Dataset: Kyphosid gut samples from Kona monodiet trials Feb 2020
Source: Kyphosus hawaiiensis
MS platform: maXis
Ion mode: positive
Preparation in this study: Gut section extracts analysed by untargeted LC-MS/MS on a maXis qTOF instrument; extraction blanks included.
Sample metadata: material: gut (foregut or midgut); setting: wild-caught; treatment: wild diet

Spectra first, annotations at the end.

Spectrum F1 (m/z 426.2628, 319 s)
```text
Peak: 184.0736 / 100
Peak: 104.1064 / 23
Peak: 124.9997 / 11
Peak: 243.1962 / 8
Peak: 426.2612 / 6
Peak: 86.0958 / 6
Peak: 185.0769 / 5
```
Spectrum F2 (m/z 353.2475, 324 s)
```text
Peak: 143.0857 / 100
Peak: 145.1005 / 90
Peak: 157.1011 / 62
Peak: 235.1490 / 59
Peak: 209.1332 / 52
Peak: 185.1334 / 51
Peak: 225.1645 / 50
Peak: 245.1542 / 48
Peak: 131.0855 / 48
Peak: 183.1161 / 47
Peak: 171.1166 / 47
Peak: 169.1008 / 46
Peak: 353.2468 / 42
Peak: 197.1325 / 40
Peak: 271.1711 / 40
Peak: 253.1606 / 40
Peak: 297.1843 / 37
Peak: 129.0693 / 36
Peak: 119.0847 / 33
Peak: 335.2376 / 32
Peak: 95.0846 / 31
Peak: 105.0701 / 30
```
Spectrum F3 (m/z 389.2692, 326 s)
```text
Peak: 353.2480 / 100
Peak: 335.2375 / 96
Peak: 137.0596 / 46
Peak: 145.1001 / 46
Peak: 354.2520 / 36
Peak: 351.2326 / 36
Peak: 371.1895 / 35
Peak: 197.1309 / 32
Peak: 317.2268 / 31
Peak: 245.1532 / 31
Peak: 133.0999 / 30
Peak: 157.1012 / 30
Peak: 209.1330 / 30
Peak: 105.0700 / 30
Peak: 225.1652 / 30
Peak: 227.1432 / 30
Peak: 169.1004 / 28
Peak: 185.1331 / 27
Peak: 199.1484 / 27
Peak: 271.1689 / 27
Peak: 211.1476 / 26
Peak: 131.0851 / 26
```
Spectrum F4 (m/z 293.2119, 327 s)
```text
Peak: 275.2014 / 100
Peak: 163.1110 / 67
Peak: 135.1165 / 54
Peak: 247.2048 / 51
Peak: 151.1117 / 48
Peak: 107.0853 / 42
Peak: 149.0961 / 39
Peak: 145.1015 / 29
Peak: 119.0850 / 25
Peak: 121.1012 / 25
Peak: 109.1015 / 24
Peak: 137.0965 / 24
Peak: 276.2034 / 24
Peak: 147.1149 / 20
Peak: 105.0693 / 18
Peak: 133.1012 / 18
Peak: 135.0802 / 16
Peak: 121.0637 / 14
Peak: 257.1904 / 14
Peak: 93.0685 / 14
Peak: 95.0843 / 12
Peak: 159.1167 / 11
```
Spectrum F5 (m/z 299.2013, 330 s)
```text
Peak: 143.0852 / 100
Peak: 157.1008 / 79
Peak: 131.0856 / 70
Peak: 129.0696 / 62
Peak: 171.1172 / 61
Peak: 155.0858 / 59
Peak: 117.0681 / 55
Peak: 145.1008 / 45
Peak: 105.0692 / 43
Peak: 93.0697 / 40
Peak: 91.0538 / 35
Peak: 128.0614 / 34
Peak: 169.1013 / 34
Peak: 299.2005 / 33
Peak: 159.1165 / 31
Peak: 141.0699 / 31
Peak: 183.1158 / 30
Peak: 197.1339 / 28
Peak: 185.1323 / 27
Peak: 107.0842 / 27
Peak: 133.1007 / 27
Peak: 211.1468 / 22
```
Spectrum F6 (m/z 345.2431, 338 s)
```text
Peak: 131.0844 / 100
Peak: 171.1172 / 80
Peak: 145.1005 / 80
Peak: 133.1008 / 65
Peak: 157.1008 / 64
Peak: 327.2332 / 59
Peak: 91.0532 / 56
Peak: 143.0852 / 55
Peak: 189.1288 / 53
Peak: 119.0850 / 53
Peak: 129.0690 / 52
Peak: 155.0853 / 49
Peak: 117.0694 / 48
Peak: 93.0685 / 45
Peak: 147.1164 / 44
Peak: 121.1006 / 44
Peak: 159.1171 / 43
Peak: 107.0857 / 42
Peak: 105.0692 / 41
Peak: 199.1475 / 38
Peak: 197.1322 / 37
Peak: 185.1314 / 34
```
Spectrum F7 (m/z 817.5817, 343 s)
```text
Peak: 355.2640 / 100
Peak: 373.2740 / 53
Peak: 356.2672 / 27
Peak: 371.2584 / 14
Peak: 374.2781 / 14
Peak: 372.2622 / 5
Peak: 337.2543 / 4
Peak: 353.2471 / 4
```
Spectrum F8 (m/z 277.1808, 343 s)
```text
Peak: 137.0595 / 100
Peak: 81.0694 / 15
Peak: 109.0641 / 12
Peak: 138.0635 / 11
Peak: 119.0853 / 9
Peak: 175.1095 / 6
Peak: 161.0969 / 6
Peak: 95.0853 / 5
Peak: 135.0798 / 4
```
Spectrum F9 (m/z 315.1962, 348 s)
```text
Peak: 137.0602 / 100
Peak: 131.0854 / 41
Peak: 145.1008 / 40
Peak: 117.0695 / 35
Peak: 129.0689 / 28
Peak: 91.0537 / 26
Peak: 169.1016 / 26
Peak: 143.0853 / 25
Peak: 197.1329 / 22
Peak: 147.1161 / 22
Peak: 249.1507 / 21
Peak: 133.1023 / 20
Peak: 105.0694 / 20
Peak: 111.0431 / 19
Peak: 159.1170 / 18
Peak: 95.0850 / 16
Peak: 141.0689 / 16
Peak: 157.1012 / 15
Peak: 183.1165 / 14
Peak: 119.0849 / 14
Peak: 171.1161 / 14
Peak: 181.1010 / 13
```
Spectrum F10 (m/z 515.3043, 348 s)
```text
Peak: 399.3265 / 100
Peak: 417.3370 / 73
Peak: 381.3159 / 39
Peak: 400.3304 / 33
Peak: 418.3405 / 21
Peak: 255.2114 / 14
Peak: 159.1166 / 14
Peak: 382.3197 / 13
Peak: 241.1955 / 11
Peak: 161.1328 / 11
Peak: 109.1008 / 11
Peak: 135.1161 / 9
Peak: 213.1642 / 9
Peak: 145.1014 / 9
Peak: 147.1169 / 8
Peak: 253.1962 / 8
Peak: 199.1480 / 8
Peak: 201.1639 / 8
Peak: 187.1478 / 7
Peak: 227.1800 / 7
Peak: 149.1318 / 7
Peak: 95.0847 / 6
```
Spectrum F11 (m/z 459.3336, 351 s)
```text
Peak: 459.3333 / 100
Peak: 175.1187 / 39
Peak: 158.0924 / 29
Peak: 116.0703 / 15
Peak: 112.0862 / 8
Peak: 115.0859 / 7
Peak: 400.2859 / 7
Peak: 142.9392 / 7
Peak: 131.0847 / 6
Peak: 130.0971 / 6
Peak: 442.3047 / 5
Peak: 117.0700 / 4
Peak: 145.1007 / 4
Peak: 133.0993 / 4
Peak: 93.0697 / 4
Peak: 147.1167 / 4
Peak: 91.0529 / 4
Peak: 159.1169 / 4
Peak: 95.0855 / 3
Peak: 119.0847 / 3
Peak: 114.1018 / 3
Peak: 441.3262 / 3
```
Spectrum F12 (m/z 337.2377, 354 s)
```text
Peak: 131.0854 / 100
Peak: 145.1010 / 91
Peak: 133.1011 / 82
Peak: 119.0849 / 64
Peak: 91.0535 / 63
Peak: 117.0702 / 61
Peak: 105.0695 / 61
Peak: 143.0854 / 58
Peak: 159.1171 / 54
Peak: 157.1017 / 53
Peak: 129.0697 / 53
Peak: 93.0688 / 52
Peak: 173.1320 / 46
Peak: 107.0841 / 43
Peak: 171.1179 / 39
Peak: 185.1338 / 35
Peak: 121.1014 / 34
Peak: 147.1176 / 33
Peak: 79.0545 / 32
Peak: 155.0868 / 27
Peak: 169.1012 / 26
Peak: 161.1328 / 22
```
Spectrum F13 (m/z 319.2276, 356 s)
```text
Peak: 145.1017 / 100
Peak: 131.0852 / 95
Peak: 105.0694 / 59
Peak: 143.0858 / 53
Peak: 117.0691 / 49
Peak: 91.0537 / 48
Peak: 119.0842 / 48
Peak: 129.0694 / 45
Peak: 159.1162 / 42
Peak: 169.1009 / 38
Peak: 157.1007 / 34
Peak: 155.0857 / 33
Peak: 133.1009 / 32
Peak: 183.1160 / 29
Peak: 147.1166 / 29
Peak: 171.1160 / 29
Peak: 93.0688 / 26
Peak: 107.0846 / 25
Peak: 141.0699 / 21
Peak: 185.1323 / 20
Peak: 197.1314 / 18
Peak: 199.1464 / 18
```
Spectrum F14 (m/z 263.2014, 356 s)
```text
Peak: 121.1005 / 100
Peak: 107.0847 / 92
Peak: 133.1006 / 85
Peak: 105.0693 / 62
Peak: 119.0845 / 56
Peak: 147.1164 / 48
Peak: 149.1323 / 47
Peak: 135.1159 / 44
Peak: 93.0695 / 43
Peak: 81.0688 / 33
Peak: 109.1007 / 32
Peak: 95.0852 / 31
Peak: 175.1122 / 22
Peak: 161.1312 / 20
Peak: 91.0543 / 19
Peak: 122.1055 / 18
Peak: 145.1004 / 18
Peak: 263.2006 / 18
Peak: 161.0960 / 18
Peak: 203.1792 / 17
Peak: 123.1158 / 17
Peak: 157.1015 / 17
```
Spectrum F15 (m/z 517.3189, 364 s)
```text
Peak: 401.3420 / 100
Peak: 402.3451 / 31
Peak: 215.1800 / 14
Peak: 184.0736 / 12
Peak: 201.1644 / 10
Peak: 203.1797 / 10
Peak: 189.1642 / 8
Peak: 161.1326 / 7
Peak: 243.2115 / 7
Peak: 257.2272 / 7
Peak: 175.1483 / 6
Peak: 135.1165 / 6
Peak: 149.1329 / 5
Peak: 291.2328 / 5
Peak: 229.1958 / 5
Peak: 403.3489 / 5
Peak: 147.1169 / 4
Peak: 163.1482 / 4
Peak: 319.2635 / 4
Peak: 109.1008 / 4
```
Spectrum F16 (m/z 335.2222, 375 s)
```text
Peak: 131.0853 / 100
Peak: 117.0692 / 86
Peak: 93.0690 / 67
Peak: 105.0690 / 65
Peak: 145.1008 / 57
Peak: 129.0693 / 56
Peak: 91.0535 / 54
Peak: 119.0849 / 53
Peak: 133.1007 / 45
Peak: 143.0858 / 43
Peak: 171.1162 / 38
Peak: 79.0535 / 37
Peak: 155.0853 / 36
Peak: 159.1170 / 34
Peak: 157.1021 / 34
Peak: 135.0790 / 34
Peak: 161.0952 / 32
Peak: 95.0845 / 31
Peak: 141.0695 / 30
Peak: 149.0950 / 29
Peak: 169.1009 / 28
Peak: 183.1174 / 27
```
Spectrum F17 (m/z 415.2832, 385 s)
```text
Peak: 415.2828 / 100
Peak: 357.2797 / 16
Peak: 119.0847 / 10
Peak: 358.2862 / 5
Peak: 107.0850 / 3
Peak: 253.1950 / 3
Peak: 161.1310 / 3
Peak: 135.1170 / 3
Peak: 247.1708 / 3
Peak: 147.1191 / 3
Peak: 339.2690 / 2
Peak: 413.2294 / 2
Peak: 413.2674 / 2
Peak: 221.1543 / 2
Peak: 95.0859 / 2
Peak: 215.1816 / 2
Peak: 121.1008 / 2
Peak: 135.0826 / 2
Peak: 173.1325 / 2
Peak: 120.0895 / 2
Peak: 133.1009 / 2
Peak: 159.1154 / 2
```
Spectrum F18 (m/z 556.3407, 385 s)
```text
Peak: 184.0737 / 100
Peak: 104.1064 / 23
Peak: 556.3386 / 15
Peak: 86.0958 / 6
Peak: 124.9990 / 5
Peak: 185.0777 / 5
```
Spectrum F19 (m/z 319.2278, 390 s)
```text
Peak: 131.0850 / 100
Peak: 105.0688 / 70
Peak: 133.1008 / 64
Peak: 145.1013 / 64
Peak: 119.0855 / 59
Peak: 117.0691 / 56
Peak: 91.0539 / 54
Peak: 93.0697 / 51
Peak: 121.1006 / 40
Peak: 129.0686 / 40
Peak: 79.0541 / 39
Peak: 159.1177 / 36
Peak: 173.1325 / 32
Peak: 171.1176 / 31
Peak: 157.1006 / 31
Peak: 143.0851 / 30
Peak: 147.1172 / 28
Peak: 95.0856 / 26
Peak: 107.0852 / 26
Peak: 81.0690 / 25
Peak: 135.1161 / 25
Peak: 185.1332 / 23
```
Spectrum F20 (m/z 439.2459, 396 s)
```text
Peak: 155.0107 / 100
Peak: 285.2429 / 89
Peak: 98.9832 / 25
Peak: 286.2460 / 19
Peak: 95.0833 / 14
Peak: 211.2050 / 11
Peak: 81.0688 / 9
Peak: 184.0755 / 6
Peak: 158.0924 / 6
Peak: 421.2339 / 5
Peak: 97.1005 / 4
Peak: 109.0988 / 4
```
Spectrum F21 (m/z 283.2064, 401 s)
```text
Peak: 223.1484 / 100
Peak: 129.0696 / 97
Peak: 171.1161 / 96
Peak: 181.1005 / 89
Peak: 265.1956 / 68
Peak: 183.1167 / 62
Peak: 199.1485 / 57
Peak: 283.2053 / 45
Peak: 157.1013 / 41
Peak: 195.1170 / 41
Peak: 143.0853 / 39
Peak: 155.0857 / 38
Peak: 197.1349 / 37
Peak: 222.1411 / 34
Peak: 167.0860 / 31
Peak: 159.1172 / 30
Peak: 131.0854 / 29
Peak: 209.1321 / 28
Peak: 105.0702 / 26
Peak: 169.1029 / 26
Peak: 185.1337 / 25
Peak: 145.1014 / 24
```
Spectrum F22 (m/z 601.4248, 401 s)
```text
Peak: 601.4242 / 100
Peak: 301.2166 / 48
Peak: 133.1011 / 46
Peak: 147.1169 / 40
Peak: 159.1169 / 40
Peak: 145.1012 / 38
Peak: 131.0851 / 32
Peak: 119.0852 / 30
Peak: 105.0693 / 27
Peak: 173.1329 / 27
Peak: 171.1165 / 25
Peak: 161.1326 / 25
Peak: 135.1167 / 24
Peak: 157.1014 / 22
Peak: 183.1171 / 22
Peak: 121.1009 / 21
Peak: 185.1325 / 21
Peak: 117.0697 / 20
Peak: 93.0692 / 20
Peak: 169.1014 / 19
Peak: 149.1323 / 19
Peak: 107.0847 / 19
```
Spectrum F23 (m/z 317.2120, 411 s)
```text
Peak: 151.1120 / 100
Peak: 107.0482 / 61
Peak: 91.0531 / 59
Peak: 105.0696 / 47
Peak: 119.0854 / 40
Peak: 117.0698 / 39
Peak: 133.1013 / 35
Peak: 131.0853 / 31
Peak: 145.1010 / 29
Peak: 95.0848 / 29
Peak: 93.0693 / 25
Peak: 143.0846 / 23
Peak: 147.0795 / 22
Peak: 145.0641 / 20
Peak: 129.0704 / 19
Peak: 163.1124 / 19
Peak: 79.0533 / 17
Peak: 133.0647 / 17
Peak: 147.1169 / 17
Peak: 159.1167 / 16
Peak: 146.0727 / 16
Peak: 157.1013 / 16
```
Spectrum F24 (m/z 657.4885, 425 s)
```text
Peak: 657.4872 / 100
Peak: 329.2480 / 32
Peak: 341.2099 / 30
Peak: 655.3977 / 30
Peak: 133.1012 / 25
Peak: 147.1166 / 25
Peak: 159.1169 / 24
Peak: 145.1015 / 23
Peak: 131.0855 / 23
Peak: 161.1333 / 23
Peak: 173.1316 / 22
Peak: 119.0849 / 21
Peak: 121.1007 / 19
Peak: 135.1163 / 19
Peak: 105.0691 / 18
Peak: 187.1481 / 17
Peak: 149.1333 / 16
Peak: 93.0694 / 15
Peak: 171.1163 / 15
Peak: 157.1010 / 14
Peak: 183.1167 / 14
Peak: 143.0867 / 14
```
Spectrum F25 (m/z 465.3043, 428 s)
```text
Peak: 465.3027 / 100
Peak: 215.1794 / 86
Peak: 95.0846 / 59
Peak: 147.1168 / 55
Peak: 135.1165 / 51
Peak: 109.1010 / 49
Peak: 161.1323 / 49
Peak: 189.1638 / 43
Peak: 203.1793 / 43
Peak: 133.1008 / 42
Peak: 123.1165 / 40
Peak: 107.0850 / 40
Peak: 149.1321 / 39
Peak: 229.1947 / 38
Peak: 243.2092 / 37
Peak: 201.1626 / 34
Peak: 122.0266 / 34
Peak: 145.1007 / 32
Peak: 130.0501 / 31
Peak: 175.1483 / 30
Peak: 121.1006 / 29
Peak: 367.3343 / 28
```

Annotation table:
F1 (426.2628): Lipid: LPC 11:0 (C19H40NO7P, [M+H]+).
Fragment ions: 426.2612 C19H41NO7P+ (precursor); 243.1962 C14H27O3+ loss of C5H14NO4P; 184.0736 C5H15NO4P+; 124.9997 C2H6O4P+; 104.1064 C5H14NO+; 86.0958 C5H12N+
F2 (353.2475): Ion formula C24H33O2+; adduct and structure open. Likely class: Steroids and steroid derivatives. Confidence 1.00. Possibly an in-source product of F3.
Fragment ions: 353.2468 C24H33O2+ (precursor); 335.2376 C24H31O+ loss of H2O; 297.1843 C20H25O2+ loss of C4H8; 245.1542 C16H21O2+ loss of C8H12; 225.1645 C17H21+ loss of C7H12O2; 197.1325 C15H17+ loss of C9H16O2; 183.1161 C14H15+ loss of C10H18O2; 171.1166 C13H15+ loss of C11H18O2; 169.1008 C13H13+ loss of C11H20O2; 157.1011 C12H13+ loss of C12H20O2; 145.1005 C11H13+; 143.0857 C11H11+; 131.0855 C10H11+; 129.0693 C10H9+; 119.0847 C9H11+; 105.0701 C8H9+; 95.0846 C7H11+
F3 (389.2692): Ion formula C24H37O4+; adduct and structure open. Likely class: Steroids and steroid derivatives. Confidence 1.00.
Fragment ions: 353.2480 C24H33O2+ loss of 2 H2O; 335.2375 C24H31O+ loss of 3 H2O; 317.2268 C24H29+ loss of H8O4; 271.1689 C18H23O2+ loss of C6H14O2; 245.1532 C16H21O2+ loss of C8H16O2; 227.1432 C16H19O+ loss of C8H18O3; 211.1476 C16H19+ loss of C8H18O4; 209.1330 C16H17+ loss of C8H20O4; 199.1484 C15H19+ loss of C9H18O4; 197.1309 C15H17+ loss of C9H20O4; 169.1004 C13H13+; 157.1012 C12H13+; 145.1001 C11H13+; 137.0596 C8H9O2+; 133.0999 C10H13+; 131.0851 C10H11+; 105.0700 C8H9+
F4 (293.2119): Ion formula C18H29O3+; adduct and structure open.
Possible structures for C18H28O3 [M+H]+ (probability): FA 18:4+1O, CCC=CCC1C(=O)C=CC1CCCCCCCC(=O)O, p=8%; 10-OPDA, CCC=CCC1C=CC(=O)C1CCCCCCCC(=O)O, p=4%; other, p=88%
Fragment ions: 275.2014 C18H27O2+ loss of H2O; 257.1904 C18H25O+ loss of 2 H2O; 247.2048 C17H27O+ loss of CH2O2; 163.1110 C11H15O+ loss of C7H14O2; 159.1167 C12H15+ loss of C6H14O3; 151.1117 C10H15O+ loss of C8H14O2; 149.0961 C10H13O+ loss of C8H16O2; 145.1015 C11H13+ loss of C7H16O3; 137.0965 C9H13O+ loss of C9H16O2; 135.1165 C10H15+ loss of C8H14O3; 135.0802 C9H11O+ loss of C9H18O2; 133.1012 C10H13+ loss of C8H16O3; 121.1012 C9H13+ loss of C9H16O3; 121.0637 C8H9O+ loss of C10H20O2; 119.0850 C9H11+ loss of C9H18O3; 109.1015 C8H13+ loss of C10H16O3; 107.0853 C8H11+ loss of C10H18O3; 105.0693 C8H9+ loss of C10H20O3; 95.0843 C7H11+ loss of C11H18O3
F5 (299.2013): Ion formula C20H27O2+; adduct and structure open. Confidence 1.00.
Fragment ions: 299.2005 C20H27O2+ (precursor); 211.1468 C16H19+ loss of C4H8O2; 185.1323 C14H17+ loss of C6H10O2; 183.1158 C14H15+ loss of C6H12O2; 171.1172 C13H15+ loss of C7H12O2; 169.1013 C13H13+ loss of C7H14O2; 159.1165 C12H15+ loss of C8H12O2; 157.1008 C12H13+ loss of C8H14O2; 155.0858 C12H11+ loss of C8H16O2; 145.1008 C11H13+ loss of C9H14O2; 143.0852 C11H11+ loss of C9H16O2; 141.0699 C11H9+ loss of C9H18O2; 133.1007 C10H13+ loss of C10H14O2; 131.0856 C10H11+ loss of C10H16O2; 129.0696 C10H9+ loss of C10H18O2; 128.0614 C10H8+•; 105.0692 C8H9+ loss of C12H18O2; 93.0697 C7H9+; 91.0538 C7H7+
F6 (345.2431): Ion formula C22H33O3+; adduct and structure open.
Fragment ions: 199.1475 C15H19+ loss of C7H14O3; 197.1322 C15H17+ loss of C7H16O3; 185.1314 C14H17+ loss of C8H16O3; 171.1172 C13H15+ loss of C9H18O3; 159.1171 C12H15+ loss of C10H18O3; 157.1008 C12H13+ loss of C10H20O3; 155.0853 C12H11+ loss of C10H22O3; 147.1164 C11H15+ loss of C11H18O3; 145.1005 C11H13+; 143.0852 C11H11+; 133.1008 C10H13+; 131.0844 C10H11+; 129.0690 C10H9+; 121.1006 C9H13+; 119.0850 C9H11+; 117.0694 C9H9+; 107.0857 C8H11+; 105.0692 C8H9+; 91.0532 C7H7+
F7 (817.5817): Ion formula C48H81O10+; adduct and structure open.
Possible structures for C24H40O5 [2M+H]+ (probability): Muricholic acid, CC(CCC(=O)O)C1CCC2C3C(O)C(O)C4CC(O)CCC4(C)C3CCC12C, p=30%; 3beta,5alpha,6beta-Trihydroxycholan-24-oic Acid, CC(CCC(=O)O)C1CCC2C3CC(O)C4(O)CC(O)CCC4(C)C3CCC12C, p=4%; 1beta,3alpha,7alpha-Trihydroxy-5beta-cholan-24-oic Acid, CC(CCC(=O)O)C1CCC2C3C(O)CC4CC(O)CC(O)C4(C)C3CCC12C, p=3%; other, p=63%
Fragment ions: 373.2740 C24H37O3+; 371.2584 C24H35O3+; 355.2640 C24H35O2+; 353.2471 C24H33O2+
F8 (277.1808): Ion formula C17H25O3+; adduct and structure open.
Fragment ions: 137.0595 C8H9O2+ loss of C9H16O; 135.0798 C9H11O+ loss of C8H14O2; 119.0853 C9H11+ loss of C8H14O3; 109.0641 C7H9O+ loss of C10H16O2; 95.0853 C7H11+ loss of C10H14O3; 81.0694 C6H9+ loss of C11H16O3
F9 (315.1962): Ion formula C20H27O3+; adduct and structure open.
Fragment ions: 197.1329 C15H17+ loss of C5H10O3; 183.1165 C14H15+ loss of C6H12O3; 181.1010 C14H13+ loss of C6H14O3; 171.1161 C13H15+ loss of C7H12O3; 169.1016 C13H13+ loss of C7H14O3; 159.1170 C12H15+ loss of C8H12O3; 157.1012 C12H13+ loss of C8H14O3; 147.1161 C11H15+ loss of C9H12O3; 145.1008 C11H13+ loss of C9H14O3; 143.0853 C11H11+ loss of C9H16O3; 141.0689 C11H9+ loss of C9H18O3; 137.0602 C8H9O2+ loss of C12H18O; 131.0854 C10H11+ loss of C10H16O3; 129.0689 C10H9+ loss of C10H18O3; 119.0849 C9H11+ loss of C11H16O3; 117.0695 C9H9+ loss of C11H18O3; 111.0431 C6H7O2+; 105.0694 C8H9+; 95.0850 C7H11+; 91.0537 C7H7+
F10 (515.3043): Likely formula C27H46O7S ([M+H]+, ion C27H47O7S+). Likely class: Steroids and steroid derivatives. Confidence 0.82.
Fragment ions: 417.3370 C27H45O3+ loss of H2O4S; 399.3265 C24H47O2S+ loss of C3O5; 381.3159 C24H45OS+ loss of C3H2O6; 255.2114 C19H27+; 253.1962 C16H29S+; 241.1955 C18H25+; 227.1800 C17H23+; 213.1642 C16H21+; 201.1639 C15H21+; 199.1480 C15H19+; 187.1478 C14H19+; 161.1328 C12H17+; 159.1166 C12H15+; 149.1318 C11H17+; 147.1169 C11H15+; 145.1014 C11H13+; 135.1161 C10H15+; 109.1008 C8H13+; 95.0847 C7H11+
F11 (459.3336): Likely formula C26H42N4O3 ([M+H]+, ion C26H43N4O3+). Likely class: Carboxylic acids and derivatives. Confidence 0.99.
Fragment ions: 442.3047 C26H40N3O3+ loss of NH3; 400.2859 C25H38NO3+ loss of CH5N3; 175.1187 C6H15N4O2+; 159.1169 C12H15+; 158.0924 C6H12N3O2+; 147.1167 C11H15+; 145.1007 C11H13+; 131.0847 C10H11+; 130.0971 C5H12N3O+; 119.0847 C9H11+; 117.0700 C9H9+; 116.0703 C5H10NO2+; 115.0859 C5H11N2O+; 114.1018 C5H12N3+; 112.0862 C5H10N3+; 95.0855 C7H11+; 93.0697 C7H9+
F12 (337.2377): Ion formula C20H33O4+; adduct and structure open. Confidence 1.00.
Fragment ions: 173.1320 C13H17+ loss of C7H16O4; 169.1012 C13H13+ loss of C7H20O4; 161.1328 C12H17+ loss of C8H16O4; 159.1171 C12H15+ loss of C8H18O4; 145.1010 C11H13+ loss of C9H20O4; 143.0854 C11H11+ loss of C9H22O4; 133.1011 C10H13+; 131.0854 C10H11+; 129.0697 C10H9+; 121.1014 C9H13+; 119.0849 C9H11+; 117.0702 C9H9+; 105.0695 C8H9+; 93.0688 C7H9+; 91.0535 C7H7+; 79.0545 C6H7+
F13 (319.2276): Ion formula C20H31O3+; adduct and structure open.
Fragment ions: 199.1464 C15H19+ loss of C5H12O3; 185.1323 C14H17+ loss of C6H14O3; 171.1160 C13H15+ loss of C7H16O3; 169.1009 C13H13+ loss of C7H18O3; 159.1162 C12H15+ loss of C8H16O3; 157.1007 C12H13+ loss of C8H18O3; 155.0857 C12H11+ loss of C8H20O3; 147.1166 C11H15+ loss of C9H16O3; 145.1017 C11H13+ loss of C9H18O3; 143.0858 C11H11+ loss of C9H20O3; 141.0699 C11H9+ loss of C9H22O3; 133.1009 C10H13+ loss of C10H18O3; 131.0852 C10H11+ loss of C10H20O3; 129.0694 C10H9+ loss of C10H22O3; 119.0842 C9H11+; 117.0691 C9H9+; 107.0846 C8H11+; 105.0694 C8H9+; 93.0688 C7H9+; 91.0537 C7H7+
F14 (263.2014): Ion formula C17H27O2+; adduct and structure open. Confidence 1.00.
Fragment ions: 263.2006 C17H27O2+ (precursor); 203.1792 C15H23+ loss of C2H4O2; 175.1122 C12H15O+ loss of C5H12O; 161.1312 C12H17+ loss of C5H10O2; 161.0960 C11H13O+ loss of C6H14O; 149.1323 C11H17+ loss of C6H10O2; 147.1164 C11H15+ loss of C6H12O2; 145.1004 C11H13+ loss of C6H14O2; 135.1159 C10H15+ loss of C7H12O2; 133.1006 C10H13+ loss of C7H14O2; 123.1158 C9H15+ loss of C8H12O2; 121.1005 C9H13+ loss of C8H14O2; 119.0845 C9H11+ loss of C8H16O2; 109.1007 C8H13+ loss of C9H14O2; 107.0847 C8H11+ loss of C9H16O2; 105.0693 C8H9+ loss of C9H18O2; 95.0852 C7H11+ loss of C10H16O2; 93.0695 C7H9+ loss of C10H18O2; 91.0543 C7H7+ loss of C10H20O2; 81.0688 C6H9+ loss of C11H18O2
F15 (517.3189): Likely formula C27H48O7S ([M+H]+, ion C27H49O7S+). Likely class: Steroids and steroid derivatives.
Possible structures for C27H48O7S [M+H]+ (probability): CC(CO)CCCC(C)C1CCC2C3C(O)CC4C(O)C(OS(=O)(=O)O)CCC4(C)C3CCC12C, p=7%; CC(CCCC(CO)COS(=O)(=O)O)C1CCC2C3C(O)CC4CC(O)CCC4(C)C3CCC12C (in silico), p=7%; CC(CCCC(C)C1CCC2C3C(O)CC4C(O)C(O)CCC4(C)C3CCC12C)COS(=O)(=O)O, p=5%; other, p=81%
Fragment ions: 401.3420 C24H49O2S+ loss of C3O5; 319.2635 C21H35O2+ loss of C6H14O5S; 257.2272 C19H29+; 229.1958 C17H25+; 215.1800 C16H23+; 203.1797 C15H23+; 201.1644 C15H21+; 189.1642 C14H21+; 184.0736 C9H12O4+•; 175.1483 C13H19+; 163.1482 C12H19+; 161.1326 C12H17+; 149.1329 C11H17+; 147.1169 C11H15+; 135.1165 C10H15+; 109.1008 C8H13+
F16 (335.2222): Likely formula C20H30O4 ([M+H]+, ion C20H31O4+).
Fragment ions: 183.1174 C14H15+ loss of C6H16O4; 171.1162 C13H15+ loss of C7H16O4; 169.1009 C13H13+ loss of C7H18O4; 161.0952 C11H13O+ loss of C9H18O3; 159.1170 C12H15+ loss of C8H16O4; 155.0853 C12H11+ loss of C8H20O4; 149.0950 C10H13O+ loss of C10H18O3; 145.1008 C11H13+ loss of C9H18O4; 143.0858 C11H11+ loss of C9H20O4; 141.0695 C11H9+ loss of C9H22O4; 133.1007 C10H13+; 131.0853 C10H11+; 129.0693 C10H9+; 119.0849 C9H11+; 117.0692 C9H9+; 105.0690 C8H9+; 95.0845 C7H11+; 93.0690 C7H9+; 91.0535 C7H7+; 79.0535 C6H7+
F17 (415.2832): C24H40O4, [M+Na]+: ChenoDeoxyCholic acid or an isomer (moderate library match). O=C(O)CCC(C)C1CCC2C3C(O)CC4CC(O)CCC4(C)C3CCC12C Could also be CC(CCC(=O)O)C1CCC2C3CCC4C(O)C(O)CCC4(C)C3CCC12C. Belongs to Lipids and lipid-like molecules / Steroids and steroid derivatives.
Fragment ions: 415.2828 C24H40NaO4+ (precursor); 357.2797 C24H37O2+ loss of H3NaO2; 339.2690 C24H35O+ loss of H5NaO3; 221.1543 C14H21O2+ loss of C10H19NaO2; 173.1325 C13H17+; 161.1310 C12H17+; 159.1154 C12H15+; 135.1170 C10H15+; 133.1009 C10H13+; 121.1008 C9H13+; 119.0847 C9H11+; 107.0850 C8H11+; 95.0859 C7H11+
F18 (556.3407): Fragments are those of a lysophosphatidylcholine. Mass fits LPC 21:5, C29H50NO7P, as [M+H]+. Double-bond position and branching are not determined.
Fragment ions: 556.3386 C29H51NO7P+ (precursor); 184.0737 C5H15NO4P+; 124.9990 C2H6O4P+; 104.1064 C5H14NO+; 86.0958 C5H12N+
F19 (319.2278): Ion formula C20H31O3+; adduct and structure open. Confidence 1.00.
Fragment ions: 173.1325 C13H17+ loss of C7H14O3; 157.1006 C12H13+ loss of C8H18O3; 147.1172 C11H15+ loss of C9H16O3; 145.1013 C11H13+ loss of C9H18O3; 143.0851 C11H11+ loss of C9H20O3; 135.1161 C10H15+ loss of C10H16O3; 133.1008 C10H13+ loss of C10H18O3; 131.0850 C10H11+ loss of C10H20O3; 129.0686 C10H9+ loss of C10H22O3; 121.1006 C9H13+ loss of C11H18O3; 119.0855 C9H11+; 117.0691 C9H9+; 107.0852 C8H11+; 105.0688 C8H9+; 95.0856 C7H11+; 93.0697 C7H9+; 91.0539 C7H7+; 81.0690 C6H9+; 79.0541 C6H7+
F20 (439.2459): Ion formula C20H40O8P+; adduct and structure open. Likely class: Glycerophospholipids.
Fragment ions: 421.2339 C20H38O7P+ loss of H2O; 285.2429 C17H33O3+ loss of C3H7O5P; 211.2050 C14H27O+; 155.0107 C3H8O5P+; 98.9832 H4O4P+; 97.1005 C7H13+; 81.0688 C6H9+
F21 (283.2064): Ion formula C20H27O+; adduct and structure open. Confidence 1.00.
Fragment ions: 283.2053 C20H27O+ (precursor); 265.1956 C20H25+ loss of H2O; 223.1484 C17H19+ loss of C3H8O; 209.1321 C16H17+ loss of C4H10O; 199.1485 C15H19+ loss of C5H8O; 195.1170 C15H15+ loss of C5H12O; 183.1167 C14H15+ loss of C6H12O; 181.1005 C14H13+ loss of C6H14O; 171.1161 C13H15+ loss of C7H12O; 167.0860 C13H11+ loss of C7H16O; 159.1172 C12H15+ loss of C8H12O; 157.1013 C12H13+ loss of C8H14O; 155.0857 C12H11+ loss of C8H16O; 145.1014 C11H13+ loss of C9H14O; 143.0853 C11H11+ loss of C9H16O; 131.0854 C10H11+ loss of C10H16O; 129.0696 C10H9+ loss of C10H18O; 105.0702 C8H9+ loss of C12H18O
F22 (601.4248): Ion formula C40H57O4+; adduct and structure open. Confidence 1.00.
Fragment ions: 601.4242 C40H57O4+ (precursor); 301.2166 C20H29O2+; 185.1325 C14H17+; 183.1171 C14H15+; 173.1329 C13H17+; 171.1165 C13H15+; 169.1014 C13H13+; 161.1326 C12H17+; 159.1169 C12H15+; 157.1014 C12H13+; 149.1323 C11H17+; 147.1169 C11H15+; 145.1012 C11H13+; 135.1167 C10H15+; 133.1011 C10H13+; 131.0851 C10H11+; 121.1009 C9H13+; 119.0852 C9H11+; 117.0697 C9H9+; 107.0847 C8H11+; 105.0693 C8H9+; 93.0692 C7H9+
F23 (317.2120): Ion formula C20H29O3+; adduct and structure open.
Possible structures (probability): CCC=CCC1C(=O)C=CC1CC=CCC=CCCCC(=O)O as [M+H]+, p=13%; Prostaglandin J2, CCCCCC(O)C=CC1C(=O)C=CC1CC=CCCCC(=O)O as [M+H-H2O]+, p=3%; other, p=84%
Fragment ions: 159.1167 C12H15+ loss of C8H14O3; 157.1013 C12H13+ loss of C8H16O3; 151.1120 C10H15O+ loss of C10H14O2; 147.1169 C11H15+ loss of C9H14O3; 147.0795 C10H11O+ loss of C10H18O2; 146.0727 C10H10O+•; 145.1010 C11H13+ loss of C9H16O3; 145.0641 C10H9O+ loss of C10H20O2; 143.0846 C11H11+ loss of C9H18O3; 133.1013 C10H13+ loss of C10H16O3; 133.0647 C9H9O+ loss of C11H20O2; 131.0853 C10H11+ loss of C10H18O3; 129.0704 C10H9+ loss of C10H20O3; 119.0854 C9H11+ loss of C11H18O3; 117.0698 C9H9+; 107.0482 C7H7O+; 105.0696 C8H9+; 95.0848 C7H11+; 93.0693 C7H9+; 91.0531 C7H7+; 79.0533 C6H7+
F24 (657.4885): Ion formula C44H65O4+; adduct and structure open. Likely class: Fatty Acyls. Confidence 0.95.
Fragment ions: 657.4872 C44H65O4+ (precursor); 341.2099 C22H29O3+; 329.2480 C22H33O2+; 187.1481 C14H19+; 183.1167 C14H15+; 173.1316 C13H17+; 171.1163 C13H15+; 159.1169 C12H15+; 157.1010 C12H13+; 147.1166 C11H15+; 145.1015 C11H13+; 135.1163 C10H15+; 133.1012 C10H13+; 131.0855 C10H11+; 121.1007 C9H13+; 119.0849 C9H11+; 105.0691 C8H9+; 93.0694 C7H9+
F25 (465.3043): Level 3: related to the [M+H-2H2O]+ ion of 5beta-Cholestane-3alpha,7alpha,26-triol, CC(CO)CCCC(C)C1CCC2C3C(O)CC4CC(O)CCC4(C)C3CCC12C, with +O3S (+79.9568 Da). Ion formula C27H45O4S+. Reads as sulfate added. Treat the relationship as a lead only.
Fragment ions: 465.3027 C27H45O4S+ (precursor); 243.2092 C18H27+; 229.1947 C17H25+; 215.1794 C16H23+; 203.1793 C15H23+; 201.1626 C15H21+; 189.1638 C14H21+; 175.1483 C13H19+; 161.1323 C12H17+; 149.1321 C11H17+; 147.1168 C11H15+; 145.1007 C11H13+; 135.1165 C10H15+; 133.1008 C10H13+; 123.1165 C9H15+; 121.1006 C9H13+; 109.1010 C8H13+; 107.0850 C8H11+; 95.0846 C7H11+
